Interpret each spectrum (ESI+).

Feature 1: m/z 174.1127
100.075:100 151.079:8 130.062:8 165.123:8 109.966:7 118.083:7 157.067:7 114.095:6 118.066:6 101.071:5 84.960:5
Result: Ion C8H16NO3+, likely [M+H]+ of C8H15NO3; structure open. Elutes at 1.4 min.
Peaks:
  100.075 C5H10NO+
Candidates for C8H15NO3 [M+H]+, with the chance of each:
  0.12 methyl 3-morpholin-4-ylpropanoate, COC(=O)CCN1CCOCC1
  0.88 other

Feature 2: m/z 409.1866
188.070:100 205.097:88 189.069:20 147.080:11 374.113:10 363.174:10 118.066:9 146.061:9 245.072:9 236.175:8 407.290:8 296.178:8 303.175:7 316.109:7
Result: Composition C22H25N4O4+; not identified further. Elutes at 1.4 min.
Peaks:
  316.109 C19H14N3O2+
  205.097 C11H13N2O2+
  189.069 C15H9+
  188.070 C11H10NO2+
  147.080 C10H11O+
  146.061 C9H8NO+

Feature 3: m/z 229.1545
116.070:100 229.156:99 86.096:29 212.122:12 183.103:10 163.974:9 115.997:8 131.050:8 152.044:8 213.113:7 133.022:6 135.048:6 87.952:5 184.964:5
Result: Unassigned. Elutes at 1.7 min.

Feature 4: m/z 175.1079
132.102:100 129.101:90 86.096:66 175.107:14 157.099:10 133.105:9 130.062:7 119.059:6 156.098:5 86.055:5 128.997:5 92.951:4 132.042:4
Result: Composition C7H15N2O3+; not identified further. This ion alone may not settle the call. Elutes at 2.0 min.
Peaks:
  175.107 precursor
  132.102 C6H14NO2+
  86.096 C5H12N+

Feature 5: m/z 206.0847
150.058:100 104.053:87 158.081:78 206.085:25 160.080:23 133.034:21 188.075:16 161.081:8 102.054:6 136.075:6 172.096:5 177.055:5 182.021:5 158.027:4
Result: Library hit: CCC(=O)NC(CCSC)C(=O)O; C8H15NO3S; [M+H]+. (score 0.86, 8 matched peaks). Elutes at 2.2 min.
Peaks:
  206.085 precursor
  160.080 C7H14NOS+
  158.081 C7H12NO3+
  150.058 C5H12NO2S+ (*NC(CCSC)C(=O)O)
  104.053 C4H10NS+
  102.054 C4H8NO2+

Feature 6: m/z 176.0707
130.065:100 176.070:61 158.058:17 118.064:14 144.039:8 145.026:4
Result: Ion C10H10NO2+, likely [M+H]+ of C10H9NO2; structure open. Elutes at 2.7 min.
Peaks:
  176.070 precursor
  130.065 C9H8N+
Candidates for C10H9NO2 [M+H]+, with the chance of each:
  0.11 Indole-3-acetic acid, O=C(O)Cc1c[nH]c2ccccc12
  0.89 other

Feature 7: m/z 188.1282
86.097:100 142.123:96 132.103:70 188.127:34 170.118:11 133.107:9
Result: Ion C9H18NO3+, likely [M+H]+ of C9H17NO3; structure open. Elutes at 2.8 min.
Peaks:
  188.127 precursor
  170.118 C9H16NO2+
  142.123 C8H16NO+
  132.103 C6H14NO2+
  86.097 C5H12N+
Candidates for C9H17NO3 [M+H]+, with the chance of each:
  0.21 4-methyl-2-(propanoylamino)pentanoic acid, CCC(=O)NC(CC(C)C)C(=O)O
  0.79 other

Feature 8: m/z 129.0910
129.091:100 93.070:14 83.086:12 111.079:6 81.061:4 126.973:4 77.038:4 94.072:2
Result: Ion C7H13O2+, likely [M+H]+ of C7H12O2; structure open. Elutes at 3.4 min.
Peaks:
  129.091 precursor
  93.070 C7H9+
  83.086 C6H11+
  77.038 C6H5+

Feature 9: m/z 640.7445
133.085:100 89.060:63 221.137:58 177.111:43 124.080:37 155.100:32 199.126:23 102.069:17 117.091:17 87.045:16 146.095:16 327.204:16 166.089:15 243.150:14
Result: No annotation. Elutes at 4.0 min.

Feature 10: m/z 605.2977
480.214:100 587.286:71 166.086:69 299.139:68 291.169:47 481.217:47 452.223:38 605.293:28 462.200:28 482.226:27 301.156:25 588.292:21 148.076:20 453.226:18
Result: Ion C33H41N4O7+, likely [M+H]+ of C33H40N4O7; structure open. Likely class: Tetrapyrroles and derivatives. Elutes at 4.2 min.
Peaks:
  605.293 precursor
  587.286 C33H39N4O6+
  480.214 C26H30N3O6+
  452.223 C30H30NO3+
  299.139 C17H19N2O3+
  166.086 C9H12NO2+
  148.076 C9H10NO+

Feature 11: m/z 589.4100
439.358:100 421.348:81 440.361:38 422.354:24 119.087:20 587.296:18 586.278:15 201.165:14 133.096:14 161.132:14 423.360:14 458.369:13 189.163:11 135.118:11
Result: Composition C35H57O7+; not identified further. Elutes at 4.8 min.
Peaks:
  439.358 C30H47O2+
  422.354 C30H46O+•
  421.348 C30H45O+
  201.165 C15H21+
  161.132 C12H17+
  135.118 C10H15+

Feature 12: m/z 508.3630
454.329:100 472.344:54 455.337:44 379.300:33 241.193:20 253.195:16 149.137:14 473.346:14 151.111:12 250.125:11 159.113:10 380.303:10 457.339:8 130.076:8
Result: Composition C29H50NO6+; not identified further. Elutes at 4.9 min.
Peaks:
  455.337 C26H47O6+
  454.329 C26H46O6+•
  379.300 C27H39O+
  253.195 C19H25+
  151.111 C10H15O+

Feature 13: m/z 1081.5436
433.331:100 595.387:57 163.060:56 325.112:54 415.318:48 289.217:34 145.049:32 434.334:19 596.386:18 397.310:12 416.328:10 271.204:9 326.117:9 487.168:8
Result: Composition C51H85O24+; not identified further. Likely class: Steroids and steroid derivatives. Elutes at 4.9 min.
Peaks:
  487.168 C36H23O2+
  433.331 C27H45O4+
  397.310 C27H41O2+
  325.112 C12H21O10+
  289.217 C19H29O2+
  163.060 C6H11O5+
  145.049 C6H9O4+

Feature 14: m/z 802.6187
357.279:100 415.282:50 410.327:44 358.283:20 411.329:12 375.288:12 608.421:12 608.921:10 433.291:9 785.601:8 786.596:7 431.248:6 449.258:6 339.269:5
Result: Composition C48H84NO8+; not identified further. This ion alone may not settle the call. Elutes at 5.3 min.
Peaks:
  433.291 C33H37+
  410.327 C24H44NO4+
  357.279 C24H37O2+
  339.269 C24H35O+

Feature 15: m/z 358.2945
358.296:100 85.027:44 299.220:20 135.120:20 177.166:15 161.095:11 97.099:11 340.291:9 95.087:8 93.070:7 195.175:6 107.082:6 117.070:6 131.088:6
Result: [M+H]+ of CAR 13:0, C20H39NO4 (rule-based lipid annotation). Elutes at 5.7 min.
Peaks:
  358.296 precursor
  195.175 C13H23O+
  161.095 C11H13O+
  117.070 C9H9+
  93.070 C7H9+
  85.027 C4H5O2+

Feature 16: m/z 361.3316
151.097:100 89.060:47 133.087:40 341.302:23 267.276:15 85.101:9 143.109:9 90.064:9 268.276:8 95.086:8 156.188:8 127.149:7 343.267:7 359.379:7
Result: Ion C21H45O4+, likely [M+H]+ of C21H44O4; structure open. Elutes at 7.7 min.
Peaks:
  151.097 C6H15O4+
  127.149 C9H19+
  95.086 C7H11+
  85.101 C6H13+
Candidates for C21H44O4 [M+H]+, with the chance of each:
  0.48 2-[2-(2-pentadecoxyethoxy)ethoxy]ethanol, CCCCCCCCCCCCCCCOCCOCCOCCO
  0.52 other

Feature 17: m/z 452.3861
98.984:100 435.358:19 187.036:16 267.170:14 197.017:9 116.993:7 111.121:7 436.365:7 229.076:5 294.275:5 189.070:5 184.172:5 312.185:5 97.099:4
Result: Composition C24H55NO4P+; not identified further. This ion alone may not settle the call. Elutes at 8.8 min.
Peaks:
  98.984 H4O4P+

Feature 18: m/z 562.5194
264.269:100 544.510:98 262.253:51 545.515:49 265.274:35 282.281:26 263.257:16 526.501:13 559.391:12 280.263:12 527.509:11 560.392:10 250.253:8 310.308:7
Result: Level 3: Cer 36:3;O2 | C36H67NO3 | [M+H]+. Elutes at 9.5 min.
Peaks:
  545.515 C36H67NO2+•
  544.510 C36H66NO2+
  280.263 C18H34NO+
  264.269 C18H34N+
  262.253 C18H32N+
  250.253 C17H32N+

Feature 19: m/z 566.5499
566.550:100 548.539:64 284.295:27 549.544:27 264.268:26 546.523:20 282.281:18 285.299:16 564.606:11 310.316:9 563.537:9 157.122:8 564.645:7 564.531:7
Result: Level 3: Cer 18:1;O2/18:0 | C36H71NO3 | [M+H]+. Double-bond positions are not determined. Elutes at 10.1 min.
Peaks:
  566.550 precursor
  548.539 C36H70NO2+
  284.295 C18H38NO+
  264.268 C18H34N+
  157.122 C9H17O2+

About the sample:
Sample origin: Homo sapiens
Mass spectrometer: maXis
Study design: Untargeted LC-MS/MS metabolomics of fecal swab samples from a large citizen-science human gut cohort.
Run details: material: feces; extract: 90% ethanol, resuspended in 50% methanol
Title: AmericanGut3K dataset
